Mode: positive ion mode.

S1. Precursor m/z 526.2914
strong (>30%): 133.0857 181.0260 [C5H10O5P+] 385.2733 [C25H37O3+ (C2H8NO4P lost)]
medium (5-30%): 91.0541 [C7H7+] 93.0694 [C7H9+] 95.0854 [C7H11+] 102.0673 105.0698 [C8H9+] 107.0852 [C8H11+] 119.0853 [C9H11+] 121.1008 [C9H13+] 124.0806 124.9997 131.0855 [C10H11+] 134.0890 145.1013 [C11H13+] 163.0155 [C5H8O4P+] 177.1119 227.2000 [C14H27O2+] 354.2793 [C24H36NO+ (C3H9O6P lost)] 467.2519
weak (<5%): 101.1406 103.0388 117.0695 [C9H9+] 131.0699 [C6H11O3+] 143.0873 147.1166 173.1331 173.1956 184.0731 185.1368 235.0353 305.6935 474.3853
Interpretation: [M+H]+ of LPE 22:6, C27H44NO7P (rule-based lipid annotation). Retention time: 15.4 min.

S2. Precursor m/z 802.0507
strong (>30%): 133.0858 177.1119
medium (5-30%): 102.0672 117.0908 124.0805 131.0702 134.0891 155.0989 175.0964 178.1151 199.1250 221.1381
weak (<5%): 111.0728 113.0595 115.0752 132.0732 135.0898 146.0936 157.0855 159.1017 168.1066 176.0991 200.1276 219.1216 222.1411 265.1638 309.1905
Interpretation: No confident match or formula. Retention time: 15.4 min.

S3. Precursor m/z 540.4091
strong (>30%): 103.0387 [C4H7O3+] 133.0858 [C6H13O3+] 147.0651 [C6H11O4+] 191.0912 [C8H15O5+]
medium (5-30%): 131.0702 [C6H11O3+] 163.0964 [C7H15O4+] 175.0962 [C8H15O4+] 177.1120 [C8H17O4+] 207.1225 [C9H19O5+] 235.1174 [C10H19O6+] 283.1748 [C12H27O7+] 323.1696
weak (<5%): 103.0751 119.0702 121.0858 [C5H13O3+] 165.1118 184.0730 195.1223 209.1382 219.1226 221.1381 239.1493 251.1488 279.1435 295.1746 341.1800
Interpretation: Ion C27H58NO9+, likely [M+NH4]+ of C27H54O9; structure open. Likely class: Carboxylic acids and derivatives. (p = 0.97). Retention time: 19.5 min.

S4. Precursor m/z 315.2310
strong (>30%): 315.2320 [precursor]
medium (5-30%): 97.0645 [C6H9O+] 109.0646 [C7H9O+] 297.2212 [C21H29O+ (H2O lost)]
weak (<5%): 113.0960 121.1012 [C9H13+ (C12H18O2 lost)] 123.0803 [C8H11O+ (C13H20O lost)] 145.1013 [C11H13+ (C10H18O2 lost)] 147.1168 [C11H15+ (C10H16O2 lost)] 159.1170 [C12H15+ (C9H16O2 lost)] 163.1117 [C11H15O+ (C10H16O lost)] 173.1324 [C13H17+ (C8H14O2 lost)] 177.1273 [C12H17O+ (C9H14O lost)] 187.1116 [C13H15O+ (C8H16O lost)] 187.1490 189.1270 [C13H17O+ (C8H14O lost)] 191.1428 [C13H19O+ (C8H12O lost)] 201.1641 [C15H21+ (C6H10O2 lost)] 213.1636 [C16H21+ (C5H10O2 lost)] 215.1433 [C15H19O+ (C6H12O lost)] 215.1793 [C16H23+ (C5H8O2 lost)] 219.1736 223.1479 227.1793 [C17H23+ (C4H8O2 lost)] 229.1587 233.1897 [C16H25O+ (C5H6O lost)] 239.1799 [C18H23+ (C3H8O2 lost)] 241.1584 [C17H21O+ (C4H10O lost)] 245.1901 [C17H25O+ (C4H6O lost)] 253.1950 [C19H25+ (C2H6O2 lost)] 255.2106 [C19H27+ (C2H4O2 lost)] 257.1901 [C18H25O+ (C3H6O lost)] 269.1900 271.2053 [C19H27O+ (C2H4O lost)] 273.2214 [C19H29O+ (C2H2O lost)] 279.2106 [C21H27+ (2 H2O lost)]
Interpretation: C21H30O2, seen as [M+H]+. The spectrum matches progesterone, CC(=O)C1CCC2C3CCC4=CC(=O)CCC4(C)C3CCC12C (MSI level 2). (Lipids and lipid-like molecules / Steroids and steroid derivatives). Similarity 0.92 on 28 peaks. Retention time: 10.1 min.

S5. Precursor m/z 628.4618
strong (>30%): 103.0387 [C4H7O3+] 133.0858 [C6H13O3+]
medium (5-30%): 131.0701 [C6H11O3+] 147.0651 [C6H11O4+] 175.0963 [C8H15O4+] 177.1119 [C8H17O4+] 191.0912 [C8H15O5+]
weak (<5%): 103.0750 [C5H11O2+] 104.1066 121.0858 [C5H13O3+] 163.0965 184.0732 203.0074 207.1222 235.1171
Interpretation: Ion C31H66NO11+, likely [M+NH4]+ of C31H62O11; structure open. Likely class: Carboxylic acids and derivatives. (p = 0.96). Retention time: 18.8 min.
Structure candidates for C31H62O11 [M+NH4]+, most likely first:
  0.11 CCCCCCCCCCCCCOCCOCCOCCOCCOCCOCCOCCOCCOCC(=O)O
  0.89 none of these

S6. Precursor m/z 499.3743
strong (>30%): 499.3734 [precursor]
medium (5-30%): 102.0910 [C5H12NO+] 116.1068 [C6H14NO+] 302.1958 [C15H28NO5+ (C12H23NO lost)]
weak (<5%): 123.1167 [C9H15+] 128.1067 [C7H14NO+] 133.0859 142.1226 [C8H16NO+] 184.1693 [C11H22NO+] 198.1849 [C12H24NO+] 216.1225 [C10H18NO4+] 316.2111 [C16H30NO5+ (C11H21NO lost)] 424.3041 [C24H42NO5+ (C3H9NO lost)]
Interpretation: Ion C27H51N2O6+, likely [M+H]+ of C27H50N2O6; structure open. (p = 0.96). Retention time: 8.2 min.

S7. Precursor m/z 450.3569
strong (>30%): 95.0852 [C7H11+] 450.3573 [precursor]
medium (5-30%): 109.1009 [C8H13+] 123.1166 [C9H15+] 144.1018 [C7H14NO2+]
weak (<5%): 93.0695 [C7H9+] 97.1008 [C7H13+] 105.0698 [C8H9+] 107.0852 [C8H11+] 119.0854 [C9H11+] 121.1010 [C9H13+] 131.0851 [C10H11+] 133.1012 [C10H13+] 135.1167 [C10H15+] 137.1325 [C10H17+] 145.1010 [C11H13+] 147.1167 [C11H15+] 149.1324 [C11H17+] 151.1115 151.1480 [C11H19+] 157.0494 [C7H9O4+] 159.1168 [C12H15+] 161.1324 [C12H17+] 163.1482 [C12H19+] 165.1629 [C12H21+] 173.1322 [C13H17+] 187.1479 [C14H19+] 201.1638 271.2418 279.1602 289.2522 293.1742 [C17H25O4+ (C10H23N lost)] 307.1903 [C18H27O4+ (C9H21N lost)] 307.2611 321.2051 [C19H29O4+ (C8H19N lost)] 391.2834 [C24H39O4+ (C3H9N lost)]
Interpretation: The ion is C27H48NO4+. (p = 1.00). Retention time: 18.9 min.

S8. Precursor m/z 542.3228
strong (>30%): 104.1067 [C5H14NO+] 184.0730 [C5H15NO4P+]
medium (5-30%): 133.0858 524.3129 [C28H47NO6P+ (H2O lost)] 542.3230 [precursor]
weak (<5%): 102.0673 177.1120 258.1097 283.1747 327.2023
Interpretation: lysophosphatidylcholine; LPC 20:5; C28H48NO7P; [M+H]+. Retention time: 9.3 min.

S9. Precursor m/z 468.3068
strong (>30%): 104.1067 [C5H14NO+] 184.0730 [C5H15NO4P+]
medium (5-30%): 450.2976 [C22H45NO6P+ (H2O lost)] 468.3084 [precursor]
weak (<5%): 124.9998 258.1096 285.2422 [C17H33O3+ (C5H14NO4P lost)] 391.2238
Interpretation: LPC 14:0, C22H46NO7P, [M+H]+; lysophosphatidylcholine by its class-specific fragments. Retention time: 14.2 min.

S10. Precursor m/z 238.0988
strong (>30%): 207.0570 [C12H12ClO+ (CH5N lost)] 220.0885 [C13H15ClN+ (H2O lost)] 238.0991 [precursor]
medium (5-30%): 125.0151 [C7H6Cl+ chlorobenzyl] 179.0621 [C11H12Cl+ (C2H5NO lost)]
weak (<5%): 116.9677 152.0259 [C8H7ClN+ (C5H10O lost)] 163.0309 [C10H8Cl+ (C3H9NO lost)] 165.0105 189.0464 [C12H10Cl+ (CH7NO lost)] 220.1235
Interpretation: Ketamine, C13H16ClNO, [M+H]+, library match (level 2). SMILES CNC1(c2ccccc2Cl)CCCCC1=O. (Benzenoids / Benzene and substituted derivatives). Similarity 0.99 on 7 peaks. Retention time: 9.2 min.

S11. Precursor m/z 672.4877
strong (>30%): 103.0387 [C4H7O3+] 133.0858 [C6H13O3+]
medium (5-30%): 131.0702 [C6H11O3+] 147.0651 [C6H11O4+] 175.0961 [C8H15O4+] 177.1120 [C8H17O4+] 184.0731 191.0912 [C8H15O5+]
weak (<5%): 103.0750 [C5H11O2+] 117.0908 121.0857 163.0967 207.1228 235.1173
Interpretation: Ion C33H70NO12+, likely [M+NH4]+ of C33H66O12; structure open. Likely class: Carboxylic acids and derivatives. (p = 0.98). Retention time: 18.5 min.
Structure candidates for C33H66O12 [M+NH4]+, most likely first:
  0.20 CCCCCCCCCCCCCOCCOCCOCCOCCOCCOCCOCCOCCOCCOCC(=O)O
  0.04 CCCCCCCCCCCCCOC(=O)COCCOCCOCCOCCOCCOCCOCCOCCOCCO (in silico)
  0.76 none of these

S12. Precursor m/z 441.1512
strong (>30%): 441.1519 [precursor]
medium (5-30%): 119.0490 [C8H7O+] 305.0993 [C14H18NaO6+ (C8H8O2 lost)]
weak (<5%): 102.0911 123.1167 129.0546 137.0596 [C8H9O2+] 140.1438 169.0471 184.1695 265.1076 283.1175 [C14H19O6+ (C8H7NaO2 lost)] 287.0886 [C14H16NaO5+ (C8H10O3 lost)] 341.2433 423.1413 [C22H24NaO7+ (H2O lost)]
Interpretation: Ion C22H26NaO8+, likely [M+Na]+ of C22H26O8; structure open. Likely class: Benzene and substituted derivatives. (p = 0.94). Retention time: 5.7 min.

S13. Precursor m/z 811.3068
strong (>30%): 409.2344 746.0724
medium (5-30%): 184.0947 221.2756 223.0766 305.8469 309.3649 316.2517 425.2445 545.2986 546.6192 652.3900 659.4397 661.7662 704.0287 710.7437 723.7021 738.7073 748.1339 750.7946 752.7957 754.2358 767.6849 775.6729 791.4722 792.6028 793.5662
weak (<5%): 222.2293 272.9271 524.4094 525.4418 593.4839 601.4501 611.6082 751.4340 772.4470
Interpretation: No annotation. Retention time: 7.4 min.

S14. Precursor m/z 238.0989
strong (>30%): 207.0570 [C12H12ClO+ (CH5N lost)] 220.0885 [C13H15ClN+ (H2O lost)] 238.0991 [precursor]
medium (5-30%): 125.0151 [C7H6Cl+ chlorobenzyl] 179.0621 [C11H12Cl+ (C2H5NO lost)]
weak (<5%): 116.9679 152.0258 [C8H7ClN+ (C5H10O lost)] 163.0305 [C10H8Cl+ (C3H9NO lost)] 165.0102 189.0463 [C12H10Cl+ (CH7NO lost)] 195.0343 196.0395 221.0530
Interpretation: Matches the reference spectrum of Ketamine. Formula C13H16ClNO, ion [M+H]+, structure CNC1(c2ccccc2Cl)CCCCC1=O. Belongs to Benzenoids / Benzene and substituted derivatives. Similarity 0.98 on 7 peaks. Retention time: 10.4 min.

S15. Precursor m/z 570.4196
strong (>30%): 103.0387 [C4H7O3+] 133.0858 [C6H13O3+] 177.1120 [C8H17O4+]
medium (5-30%): 102.0671 103.0750 [C5H11O2+] 124.0802 131.0700 [C6H11O3+] 147.0650 [C6H11O4+] 163.0965 [C7H15O4+] 175.0962 [C8H15O4+] 191.0912 [C8H15O5+] 207.1230 [C9H19O5+] 219.1230 [C10H19O5+] 221.1384 [C10H21O5+] 235.1176 [C10H19O6+] 339.2009 [C15H31O8+] 385.2063 [C16H33O10+ (C12H27N lost)]
weak (<5%): 117.0907 119.0701 121.0856 134.0892 146.0941 155.0987 178.1145 183.1744 [C12H23O+] 184.0727 195.1221 199.1250 251.1479 [C11H23O6+] 265.1649 279.1448 283.1738 297.1523 327.2012 367.1972 570.4113
Interpretation: Ion C28H60NO10+, likely [M+NH4]+ of C28H56O10; structure open. (p = 0.98). Retention time: 10.7 min.
Structure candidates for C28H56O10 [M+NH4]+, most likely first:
  0.06 CCCCCCCCOCCOCCOCCOCCOCCOCCOCCOCC(=O)OC(C)(C)C
  0.06 CCCCCCCCCCCCOCCOCCOCCOCCOCCOCCOCCOCC(=O)O
  0.03 CCCCCCCCCCCCOC(=O)COCCOCCOCCOCCOCCOCCOCCO (in silico)
  0.85 none of these

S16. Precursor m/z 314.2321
strong (>30%): 255.1588 [C14H23O4+ (C3H9N lost)] 314.2324 [precursor]
medium (5-30%): 135.1167 [C10H15+ (C7H17NO4 lost)] 153.1274 [C10H17O+ (C7H15NO3 lost)]
weak (<5%): 97.0643 100.0392 123.1159 144.1017 [C7H14NO2+ (C10H18O2 lost)] 157.0480 169.0938 171.1377 182.1169 207.0565 241.1556 242.1585 272.1515 278.1201 296.2052
Interpretation: The ion is C17H32NO4+. Likely class: Fatty Acyls. (p = 1.00). Retention time: 5.7 min.

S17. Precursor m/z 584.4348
strong (>30%): 103.0387 [C4H7O3+] 133.0859 [C6H13O3+] 147.0652 [C6H11O4+]
medium (5-30%): 131.0703 [C6H11O3+] 163.0964 [C7H15O4+] 175.0963 [C8H15O4+] 177.1120 [C8H17O4+] 191.0913 [C8H15O5+] 207.1227 [C9H19O5+] 235.1176 [C10H19O6+] 327.2014 [C14H31O8+]
weak (<5%): 103.0751 [C5H11O2+] 119.0702 121.0858 [C5H13O3+] 165.1119 184.0732 195.1229 209.1375 219.1226 221.1386 239.1488 251.1483 279.1435 283.1748 295.1747 323.1697 339.2014 367.1961 385.2055
Interpretation: Ion C29H62NO10+, likely [M+NH4]+ of C29H58O10; structure open. Likely class: Carboxylic acids and derivatives. (p = 0.98). Retention time: 19.3 min.
Structure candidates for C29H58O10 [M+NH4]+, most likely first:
  0.12 CCCCCCCCCCCCCOCCOCCOCCOCCOCCOCCOCCOCC(=O)O
  0.88 none of these

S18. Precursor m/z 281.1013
strong (>30%): 119.0490 [C8H7O+ (C6H10O5 lost)]
medium (5-30%): 97.0281 [C5H5O2+ (C9H12O4 lost)] 137.0598 [C8H9O2+ (C6H8O4 lost)] 139.1118 281.1010 [precursor]
weak (<5%): 91.0546 99.0439 104.9925 127.0391 [C6H7O3+ (C8H10O3 lost)] 170.1267 221.1539 249.0656 263.0911 263.1608 263.1997
Interpretation: The ion is C14H17O6+. (p = 0.95). Retention time: 7.2 min.

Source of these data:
Source: Papio anubis
MS platform: LTQ Orbitrap Velos (Thermo Scientific)
Sample metadata: material: fetal cardiac tissue
Data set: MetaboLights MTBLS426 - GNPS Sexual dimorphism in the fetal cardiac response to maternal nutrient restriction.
